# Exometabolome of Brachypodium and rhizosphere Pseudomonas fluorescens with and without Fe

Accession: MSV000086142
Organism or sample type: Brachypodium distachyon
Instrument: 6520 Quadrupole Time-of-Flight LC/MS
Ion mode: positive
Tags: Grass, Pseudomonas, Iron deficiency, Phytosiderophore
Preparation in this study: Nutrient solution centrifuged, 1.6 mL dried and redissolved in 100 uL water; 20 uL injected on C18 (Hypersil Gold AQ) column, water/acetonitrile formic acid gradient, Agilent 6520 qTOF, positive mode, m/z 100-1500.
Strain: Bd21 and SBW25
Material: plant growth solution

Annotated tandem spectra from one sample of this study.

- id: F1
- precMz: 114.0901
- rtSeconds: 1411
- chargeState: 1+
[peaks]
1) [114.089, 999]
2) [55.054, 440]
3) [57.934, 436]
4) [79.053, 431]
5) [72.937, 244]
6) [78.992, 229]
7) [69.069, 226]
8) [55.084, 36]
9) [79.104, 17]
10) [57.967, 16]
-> Composition C6H12NO+; not identified further. (p = 0.99).
Assigned peaks: 55.054 = C4H7+; 69.069 = C5H9+; 79.053 = C6H7+; 114.089 = precursor

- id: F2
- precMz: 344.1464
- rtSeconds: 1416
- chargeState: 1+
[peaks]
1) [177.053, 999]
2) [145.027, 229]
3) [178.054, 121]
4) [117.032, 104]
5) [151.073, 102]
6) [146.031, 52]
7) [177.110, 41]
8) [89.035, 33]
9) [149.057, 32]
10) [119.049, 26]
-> Neutral formula C19H21NO5 ([M+H]+); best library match n-feruloyl-3-methoxytyramine, SMILES COc1cc(C=CC(O)=NCCc2ccc(O)c(OC)c2)ccc1O. (Phenylpropanoids and polyketides > Cinnamic acids and derivatives).
Assigned peaks: 117.032 = C8H5O+; 145.027 = C9H5O2+; 151.073 = C9H11O2+; 177.053 = C10H9O3+

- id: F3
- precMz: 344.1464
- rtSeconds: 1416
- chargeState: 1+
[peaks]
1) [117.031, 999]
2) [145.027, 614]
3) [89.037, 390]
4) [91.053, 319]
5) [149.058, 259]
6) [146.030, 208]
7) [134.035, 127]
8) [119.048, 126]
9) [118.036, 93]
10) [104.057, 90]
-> Composition C19H22NO5+; not identified further. Class: Cinnamic acids and derivatives. (p = 1.00).
Assigned peaks: 89.037 = C7H5+; 91.053 = C7H7+; 117.031 = C8H5O+; 119.048 = C8H7O+; 134.035 = C8H6O2+•; 145.027 = C9H5O2+; 149.058 = C9H9O2+

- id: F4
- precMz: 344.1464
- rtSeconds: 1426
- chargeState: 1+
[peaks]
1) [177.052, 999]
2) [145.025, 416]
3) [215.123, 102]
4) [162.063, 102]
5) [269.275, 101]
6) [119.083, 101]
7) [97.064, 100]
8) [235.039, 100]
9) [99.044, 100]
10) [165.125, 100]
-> Composition C19H22NO5+; not identified further. Class: Cinnamic acids and derivatives. (p = 0.99).
Assigned peaks: 97.064 = C6H9O+; 99.044 = C5H7O2+; 165.125 = C11H17O+; 177.052 = C10H9O3+

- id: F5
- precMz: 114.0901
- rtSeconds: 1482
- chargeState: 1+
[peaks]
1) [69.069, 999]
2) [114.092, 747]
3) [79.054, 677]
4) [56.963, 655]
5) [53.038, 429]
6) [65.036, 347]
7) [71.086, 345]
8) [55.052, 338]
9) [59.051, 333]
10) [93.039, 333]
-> Composition C6H12NO+; not identified further. (p = 0.95).
Assigned peaks: 53.038 = C4H5+; 69.069 = C5H9+; 71.086 = C5H11+; 79.054 = C6H7+; 114.092 = precursor

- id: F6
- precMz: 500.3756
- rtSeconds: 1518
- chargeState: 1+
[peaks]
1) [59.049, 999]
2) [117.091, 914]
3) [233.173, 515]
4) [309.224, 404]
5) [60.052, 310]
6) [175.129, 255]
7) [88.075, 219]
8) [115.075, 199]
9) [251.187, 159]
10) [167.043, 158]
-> Composition C24H54NO9+; not identified further. Class: Organooxygen compounds. (p = 0.95).
Assigned peaks: 59.049 = C3H7O+; 115.075 = C6H11O2+; 117.091 = C6H13O2+; 233.173 = C12H25O4+; 251.187 = C15H25NO2+•; 309.224 = C15H33O6+

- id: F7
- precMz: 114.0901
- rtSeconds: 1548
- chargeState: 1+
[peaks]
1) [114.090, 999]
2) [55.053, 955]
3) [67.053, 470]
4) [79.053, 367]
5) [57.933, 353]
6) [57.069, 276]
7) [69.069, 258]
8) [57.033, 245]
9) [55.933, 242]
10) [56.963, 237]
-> Composition C6H12NO+; not identified further. (p = 0.95).
Assigned peaks: 55.053 = C4H7+; 57.033 = C3H5O+; 57.069 = C4H9+; 67.053 = C5H7+; 69.069 = C5H9+; 79.053 = C6H7+; 114.090 = precursor

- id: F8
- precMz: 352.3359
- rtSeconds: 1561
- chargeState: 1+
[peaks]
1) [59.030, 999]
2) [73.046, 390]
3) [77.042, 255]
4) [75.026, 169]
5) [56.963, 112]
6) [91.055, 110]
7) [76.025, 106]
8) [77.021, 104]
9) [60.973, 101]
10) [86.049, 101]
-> Unknown.

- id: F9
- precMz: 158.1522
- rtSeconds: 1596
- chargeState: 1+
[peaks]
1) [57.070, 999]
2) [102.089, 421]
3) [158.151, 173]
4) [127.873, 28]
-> Composition C9H20NO+; not identified further. (p = 0.97).
Assigned peaks: 57.070 = C4H9+

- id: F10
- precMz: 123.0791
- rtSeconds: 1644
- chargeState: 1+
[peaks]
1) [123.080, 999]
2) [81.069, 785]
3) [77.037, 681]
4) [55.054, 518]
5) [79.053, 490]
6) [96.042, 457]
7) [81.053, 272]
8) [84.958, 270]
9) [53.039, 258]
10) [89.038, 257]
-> Composition C8H11O+; not identified further. (p = 0.97).
Assigned peaks: 53.039 = C4H5+; 55.054 = C4H7+; 77.037 = C6H5+; 79.053 = C6H7+; 81.069 = C6H9+; 89.038 = C7H5+; 123.080 = precursor

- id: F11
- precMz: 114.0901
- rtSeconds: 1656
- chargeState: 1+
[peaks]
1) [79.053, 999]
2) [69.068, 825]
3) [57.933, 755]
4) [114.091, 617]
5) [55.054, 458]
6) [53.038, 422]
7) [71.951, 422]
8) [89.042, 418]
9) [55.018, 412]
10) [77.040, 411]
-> Composition C6H12NO+; not identified further. (p = 0.94).
Assigned peaks: 53.038 = C4H5+; 55.018 = C3H3O+; 55.054 = C4H7+; 69.068 = C5H9+; 79.053 = C6H7+; 114.091 = precursor

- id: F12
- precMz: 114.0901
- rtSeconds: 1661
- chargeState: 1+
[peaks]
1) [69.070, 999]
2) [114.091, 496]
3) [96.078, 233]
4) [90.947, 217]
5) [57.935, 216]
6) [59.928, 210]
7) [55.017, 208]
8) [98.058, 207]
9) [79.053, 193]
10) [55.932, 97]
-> Composition C6H12NO+; not identified further. (p = 0.99).
Assigned peaks: 55.017 = C3H3O+; 69.070 = C5H9+; 79.053 = C6H7+; 114.091 = precursor

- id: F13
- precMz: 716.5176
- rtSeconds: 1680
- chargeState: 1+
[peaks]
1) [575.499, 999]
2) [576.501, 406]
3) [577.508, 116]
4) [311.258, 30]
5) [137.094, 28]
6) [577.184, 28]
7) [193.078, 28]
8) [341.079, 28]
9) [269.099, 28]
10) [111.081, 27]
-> Lipid: PE 34:2 (C39H74NO8P, [M+H]+).
Assigned peaks: 575.499 = C37H67O4+

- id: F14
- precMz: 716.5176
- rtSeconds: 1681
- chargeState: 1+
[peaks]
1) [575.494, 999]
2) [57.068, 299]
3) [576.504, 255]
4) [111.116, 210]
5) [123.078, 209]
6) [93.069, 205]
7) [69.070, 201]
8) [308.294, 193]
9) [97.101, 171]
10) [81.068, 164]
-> [M+H]+ of PE 34:2, C39H74NO8P (rule-based lipid annotation). Only the total of carbons and double bonds is known.
Assigned peaks: 57.068 = C4H9+; 69.070 = C5H9+; 93.069 = C7H9+; 97.101 = C7H13+; 111.116 = C8H15+; 308.294 = C20H38NO+; 576.504 = C33H71NO4P+

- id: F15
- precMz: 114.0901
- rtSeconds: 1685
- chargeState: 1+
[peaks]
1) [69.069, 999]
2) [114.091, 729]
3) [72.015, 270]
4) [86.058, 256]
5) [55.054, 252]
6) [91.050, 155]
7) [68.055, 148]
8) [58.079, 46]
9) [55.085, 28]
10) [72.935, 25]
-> Composition C6H12NO+; not identified further. (p = 0.94).
Assigned peaks: 55.054 = C4H7+; 69.069 = C5H9+; 114.091 = precursor

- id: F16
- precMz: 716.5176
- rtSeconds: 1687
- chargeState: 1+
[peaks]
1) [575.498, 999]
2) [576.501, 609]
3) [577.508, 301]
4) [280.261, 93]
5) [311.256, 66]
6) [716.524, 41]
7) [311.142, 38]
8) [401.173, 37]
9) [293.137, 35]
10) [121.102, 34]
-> Fragments are those of a phosphatidylethanolamine. Mass fits PE 34:2, C39H74NO8P, as [M+H]+. Only the total of carbons and double bonds is known.
Assigned peaks: 280.261 = C18H34NO+; 311.256 = C19H35O3+; 575.498 = C37H67O4+; 716.524 = precursor

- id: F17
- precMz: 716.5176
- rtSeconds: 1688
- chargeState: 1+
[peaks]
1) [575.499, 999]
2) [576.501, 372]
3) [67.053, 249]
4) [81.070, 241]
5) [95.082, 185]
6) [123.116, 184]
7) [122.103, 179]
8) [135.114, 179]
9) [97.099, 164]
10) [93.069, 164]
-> PE 34:2, C39H74NO8P, [M+H]+; phosphatidylethanolamine by its class-specific fragments.
Assigned peaks: 67.053 = C5H7+; 81.070 = C6H9+; 93.069 = C7H9+; 123.116 = C9H15+; 575.499 = C37H67O4+

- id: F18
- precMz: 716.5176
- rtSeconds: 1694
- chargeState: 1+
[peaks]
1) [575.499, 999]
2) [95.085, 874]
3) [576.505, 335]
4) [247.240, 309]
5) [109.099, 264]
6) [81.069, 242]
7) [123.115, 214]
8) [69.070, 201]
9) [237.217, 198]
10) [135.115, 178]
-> Level 3: PE 34:2 | C39H74NO8P | [M+H]+.
Assigned peaks: 81.069 = C6H9+; 95.085 = C7H11+; 109.099 = C8H13+; 123.115 = C9H15+; 135.115 = C10H15+; 247.240 = C18H31+; 575.499 = C37H67O4+; 576.505 = C33H71NO4P+

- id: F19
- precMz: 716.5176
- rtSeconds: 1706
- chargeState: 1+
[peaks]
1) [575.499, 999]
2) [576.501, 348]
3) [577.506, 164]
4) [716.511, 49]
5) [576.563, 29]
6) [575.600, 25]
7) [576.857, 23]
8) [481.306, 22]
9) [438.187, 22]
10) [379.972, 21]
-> [M+H]+ of PE 34:2, C39H74NO8P (rule-based lipid annotation).
Assigned peaks: 575.499 = C37H67O4+; 716.511 = precursor

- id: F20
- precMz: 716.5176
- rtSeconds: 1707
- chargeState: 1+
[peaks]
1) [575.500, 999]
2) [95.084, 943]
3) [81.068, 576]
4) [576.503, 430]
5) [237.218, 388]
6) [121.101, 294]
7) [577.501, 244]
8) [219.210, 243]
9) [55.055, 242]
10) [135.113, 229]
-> Level 3: PE 34:2 | C39H74NO8P | [M+H]+.
Assigned peaks: 55.055 = C4H7+; 81.068 = C6H9+; 95.084 = C7H11+; 121.101 = C9H13+; 219.210 = C16H27+; 575.500 = C37H67O4+

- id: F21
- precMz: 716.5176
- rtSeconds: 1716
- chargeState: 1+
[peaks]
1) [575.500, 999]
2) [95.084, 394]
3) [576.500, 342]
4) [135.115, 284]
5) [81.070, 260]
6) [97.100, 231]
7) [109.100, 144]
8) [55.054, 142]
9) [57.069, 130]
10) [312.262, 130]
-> Level 3: PE 34:2 | C39H74NO8P | [M+H]+.
Assigned peaks: 55.054 = C4H7+; 57.069 = C4H9+; 81.070 = C6H9+; 97.100 = C7H13+; 109.100 = C8H13+; 135.115 = C10H15+; 575.500 = C37H67O4+

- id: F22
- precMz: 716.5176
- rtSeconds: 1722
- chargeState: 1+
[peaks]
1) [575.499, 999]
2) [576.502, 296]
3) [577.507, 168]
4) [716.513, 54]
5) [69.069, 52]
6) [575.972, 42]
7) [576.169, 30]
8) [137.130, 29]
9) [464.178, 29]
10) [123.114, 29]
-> PE 34:2, C39H74NO8P, [M+H]+; phosphatidylethanolamine by its class-specific fragments.
Assigned peaks: 69.069 = C5H9+; 575.499 = C37H67O4+; 716.513 = precursor

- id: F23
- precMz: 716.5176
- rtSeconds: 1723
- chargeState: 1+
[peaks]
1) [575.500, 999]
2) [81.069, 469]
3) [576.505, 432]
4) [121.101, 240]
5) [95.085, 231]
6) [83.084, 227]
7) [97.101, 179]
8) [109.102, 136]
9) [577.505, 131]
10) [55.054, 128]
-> Fragments are those of a phosphatidylethanolamine. Mass fits PE 34:2, C39H74NO8P, as [M+H]+.
Assigned peaks: 55.054 = C4H7+; 81.069 = C6H9+; 83.084 = C6H11+; 95.085 = C7H11+; 97.101 = C7H13+; 121.101 = C9H13+; 575.500 = C37H67O4+

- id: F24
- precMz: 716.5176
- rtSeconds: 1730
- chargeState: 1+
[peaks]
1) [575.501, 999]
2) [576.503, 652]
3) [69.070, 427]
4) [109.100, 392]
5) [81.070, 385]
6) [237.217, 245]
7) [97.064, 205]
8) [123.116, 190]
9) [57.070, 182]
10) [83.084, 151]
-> phosphatidylethanolamine; PE 34:2; C39H74NO8P; [M+H]+.
Assigned peaks: 57.070 = C4H9+; 69.070 = C5H9+; 81.070 = C6H9+; 83.084 = C6H11+; 97.064 = C6H9O+; 109.100 = C8H13+; 123.116 = C9H15+; 575.501 = C37H67O4+; 576.503 = C33H71NO4P+

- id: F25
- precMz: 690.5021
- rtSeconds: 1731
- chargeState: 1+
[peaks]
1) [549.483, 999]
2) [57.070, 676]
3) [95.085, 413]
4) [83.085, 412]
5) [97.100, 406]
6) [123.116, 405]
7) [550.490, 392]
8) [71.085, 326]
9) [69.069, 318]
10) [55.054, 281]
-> phosphatidylethanolamine; PE 32:1; C37H72NO8P; [M+H]+.
Assigned peaks: 55.054 = C4H7+; 57.070 = C4H9+; 69.069 = C5H9+; 71.085 = C5H11+; 83.085 = C6H11+; 95.085 = C7H11+; 97.100 = C7H13+; 123.116 = C9H15+; 549.483 = C35H65O4+; 550.490 = C31H69NO4P+

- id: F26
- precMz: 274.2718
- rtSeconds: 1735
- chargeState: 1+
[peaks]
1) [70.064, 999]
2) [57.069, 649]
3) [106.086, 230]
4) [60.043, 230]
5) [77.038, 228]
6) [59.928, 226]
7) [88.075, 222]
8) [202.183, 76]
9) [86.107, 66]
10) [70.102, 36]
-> Composition C16H36NO2+; not identified further. (p = 0.99).
Assigned peaks: 57.069 = C4H9+

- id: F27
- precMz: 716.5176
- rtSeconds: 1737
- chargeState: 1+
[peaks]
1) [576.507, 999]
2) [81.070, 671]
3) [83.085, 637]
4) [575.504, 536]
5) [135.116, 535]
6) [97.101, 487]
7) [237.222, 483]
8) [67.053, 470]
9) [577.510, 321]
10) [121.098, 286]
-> PE 34:2, C39H74NO8P, [M+H]+; phosphatidylethanolamine by its class-specific fragments.
Assigned peaks: 67.053 = C5H7+; 83.085 = C6H11+; 97.101 = C7H13+; 135.116 = C10H15+; 576.507 = C33H71NO4P+

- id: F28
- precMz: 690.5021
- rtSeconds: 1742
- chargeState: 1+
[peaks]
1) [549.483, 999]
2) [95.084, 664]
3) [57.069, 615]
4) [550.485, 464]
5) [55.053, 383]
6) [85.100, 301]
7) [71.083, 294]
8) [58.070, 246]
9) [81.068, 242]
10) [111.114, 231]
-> Level 3: PE 32:1 | C37H72NO8P | [M+H]+.
Assigned peaks: 55.053 = C4H7+; 57.069 = C4H9+; 85.100 = C6H13+; 95.084 = C7H11+; 549.483 = C35H65O4+

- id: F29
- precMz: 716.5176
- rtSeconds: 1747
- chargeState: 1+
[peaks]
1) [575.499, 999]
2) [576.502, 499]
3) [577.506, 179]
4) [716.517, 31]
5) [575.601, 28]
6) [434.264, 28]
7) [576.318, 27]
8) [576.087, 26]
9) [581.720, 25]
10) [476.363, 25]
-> [M+H]+ of PE 34:2, C39H74NO8P (rule-based lipid annotation).
Assigned peaks: 575.499 = C37H67O4+; 716.517 = precursor

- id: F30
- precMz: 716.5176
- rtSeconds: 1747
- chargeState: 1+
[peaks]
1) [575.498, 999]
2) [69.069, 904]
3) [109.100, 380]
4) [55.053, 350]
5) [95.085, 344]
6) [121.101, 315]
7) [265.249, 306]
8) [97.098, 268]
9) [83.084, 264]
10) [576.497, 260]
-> [M+H]+ of PE 34:2, C39H74NO8P (rule-based lipid annotation).
Assigned peaks: 55.053 = C4H7+; 69.069 = C5H9+; 83.084 = C6H11+; 95.085 = C7H11+; 109.100 = C8H13+; 121.101 = C9H13+; 265.249 = C18H33O+; 575.498 = C37H67O4+; 576.497 = C36H66NO4+

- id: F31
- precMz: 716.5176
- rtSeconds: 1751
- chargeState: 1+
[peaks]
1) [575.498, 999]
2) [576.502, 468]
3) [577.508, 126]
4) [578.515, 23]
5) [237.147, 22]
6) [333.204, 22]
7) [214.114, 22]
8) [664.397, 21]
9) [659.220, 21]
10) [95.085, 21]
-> Lipid: PE 34:2 (C39H74NO8P, [M+H]+).
Assigned peaks: 575.498 = C37H67O4+

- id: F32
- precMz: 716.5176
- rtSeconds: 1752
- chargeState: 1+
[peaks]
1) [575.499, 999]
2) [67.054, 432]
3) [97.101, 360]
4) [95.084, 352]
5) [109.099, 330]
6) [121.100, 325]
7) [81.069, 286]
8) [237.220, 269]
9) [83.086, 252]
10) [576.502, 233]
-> PE 34:2, C39H74NO8P, [M+H]+; phosphatidylethanolamine by its class-specific fragments.
Assigned peaks: 67.054 = C5H7+; 81.069 = C6H9+; 95.084 = C7H11+; 97.101 = C7H13+; 109.099 = C8H13+; 121.100 = C9H13+; 237.220 = C16H29O+; 575.499 = C37H67O4+

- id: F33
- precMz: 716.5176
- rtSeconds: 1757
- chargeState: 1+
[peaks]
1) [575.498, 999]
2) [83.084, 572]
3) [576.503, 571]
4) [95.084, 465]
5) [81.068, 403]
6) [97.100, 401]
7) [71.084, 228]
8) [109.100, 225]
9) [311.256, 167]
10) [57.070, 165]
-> PE 34:2, C39H74NO8P, [M+H]+; phosphatidylethanolamine by its class-specific fragments. Only the total of carbons and double bonds is known.
Assigned peaks: 57.070 = C4H9+; 71.084 = C5H11+; 81.068 = C6H9+; 83.084 = C6H11+; 95.084 = C7H11+; 97.100 = C7H13+; 109.100 = C8H13+; 311.256 = C19H35O3+; 575.498 = C37H67O4+; 576.503 = C37H68O4+•

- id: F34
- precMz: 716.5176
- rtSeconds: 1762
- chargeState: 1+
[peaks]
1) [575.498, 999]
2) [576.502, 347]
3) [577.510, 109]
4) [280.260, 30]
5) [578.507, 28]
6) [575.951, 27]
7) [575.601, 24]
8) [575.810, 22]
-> PE 34:2, C39H74NO8P, [M+H]+; phosphatidylethanolamine by its class-specific fragments.
Assigned peaks: 575.498 = C37H67O4+

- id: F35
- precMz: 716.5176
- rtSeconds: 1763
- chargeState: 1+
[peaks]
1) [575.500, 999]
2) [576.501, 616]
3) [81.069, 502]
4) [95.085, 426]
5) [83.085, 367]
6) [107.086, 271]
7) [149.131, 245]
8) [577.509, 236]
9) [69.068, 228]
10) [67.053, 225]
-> [M+H]+ of PE 34:2, C39H74NO8P (rule-based lipid annotation).
Assigned peaks: 67.053 = C5H7+; 81.069 = C6H9+; 83.085 = C6H11+; 95.085 = C7H11+; 149.131 = C11H17+; 575.500 = C37H67O4+

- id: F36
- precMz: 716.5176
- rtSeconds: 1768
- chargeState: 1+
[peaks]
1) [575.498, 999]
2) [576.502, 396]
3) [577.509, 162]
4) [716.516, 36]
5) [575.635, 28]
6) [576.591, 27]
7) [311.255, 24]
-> phosphatidylethanolamine; PE 34:2; C39H74NO8P; [M+H]+.
Assigned peaks: 575.498 = C37H67O4+; 716.516 = precursor

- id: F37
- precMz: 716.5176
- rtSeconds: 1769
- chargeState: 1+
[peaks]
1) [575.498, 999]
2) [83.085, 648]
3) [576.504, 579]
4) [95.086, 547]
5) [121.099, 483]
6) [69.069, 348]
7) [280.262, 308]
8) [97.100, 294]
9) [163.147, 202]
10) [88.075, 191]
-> PE 34:2, C39H74NO8P, [M+H]+; phosphatidylethanolamine by its class-specific fragments. Only the total of carbons and double bonds is known.
Assigned peaks: 69.069 = C5H9+; 83.085 = C6H11+; 88.075 = C4H10NO+; 95.086 = C7H11+; 97.100 = C7H13+; 121.099 = C9H13+; 163.147 = C12H19+; 280.262 = C18H34NO+; 575.498 = C37H67O4+; 576.504 = C33H71NO4P+

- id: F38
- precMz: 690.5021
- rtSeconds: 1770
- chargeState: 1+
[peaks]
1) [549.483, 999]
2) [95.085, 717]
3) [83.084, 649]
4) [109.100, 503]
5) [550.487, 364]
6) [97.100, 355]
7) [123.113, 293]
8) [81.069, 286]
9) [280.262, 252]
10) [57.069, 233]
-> phosphatidylethanolamine; PE 32:1; C37H72NO8P; [M+H]+.
Assigned peaks: 57.069 = C4H9+; 81.069 = C6H9+; 83.084 = C6H11+; 95.085 = C7H11+; 97.100 = C7H13+; 109.100 = C8H13+; 280.262 = C18H34NO+; 549.483 = C35H65O4+
